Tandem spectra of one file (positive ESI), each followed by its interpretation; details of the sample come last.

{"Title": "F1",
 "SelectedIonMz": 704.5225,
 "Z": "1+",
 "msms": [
  {"peak_mz": 69.070, "i": 5, "ion": "C5H9+"},
  {"peak_mz": 83.086, "i": 18, "ion": "C6H11+"},
  {"peak_mz": 95.085, "i": 21, "ion": "C7H11+"},
  {"peak_mz": 109.101, "i": 14, "ion": "C8H13+"},
  {"peak_mz": 115.087, "i": 19},
  {"peak_mz": 135.117, "i": 12, "ion": "C10H15+"},
  {"peak_mz": 280.263, "i": 8, "ion": "C18H34NO+"},
  {"peak_mz": 563.503, "i": 100, "ion": "C36H67O4+"},
  {"peak_mz": 704.522, "i": 39, "ion": "C38H75NO8P+ (precursor)"}
]}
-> Fragments are those of a phosphatidylethanolamine. Mass fits PE 33:1, C38H74NO8P, as [M+H]+. Retention 1388 s.

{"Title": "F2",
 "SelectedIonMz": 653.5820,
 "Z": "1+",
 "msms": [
  {"peak_mz": 70.065, "i": 23, "ion": "C4H8N+"},
  {"peak_mz": 97.076, "i": 3},
  {"peak_mz": 115.087, "i": 100, "ion": "C5H11N2O+"},
  {"peak_mz": 133.097, "i": 8, "ion": "C5H13N2O2+"},
  {"peak_mz": 159.076, "i": 4, "ion": "C6H11N2O3+"},
  {"peak_mz": 352.287, "i": 4},
  {"peak_mz": 651.566, "i": 14},
  {"peak_mz": 653.582, "i": 58, "ion": "C39H77N2O5+ (precursor)"}
]}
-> Composition C39H77N2O5+; not identified further. Class: Carboxylic acids and derivatives. Retention 1387 s.

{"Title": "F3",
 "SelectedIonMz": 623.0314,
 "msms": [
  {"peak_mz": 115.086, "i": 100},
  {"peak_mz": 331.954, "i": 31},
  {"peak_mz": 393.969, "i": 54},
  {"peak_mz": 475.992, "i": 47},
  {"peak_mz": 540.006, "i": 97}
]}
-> No confident match or formula. Retention 1384 s.

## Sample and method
Organism or sample type: Vibrio
Mass spectrometer: impact II
This injection: extract: Wet; medium: agar; strain: MmMc-T24
Study: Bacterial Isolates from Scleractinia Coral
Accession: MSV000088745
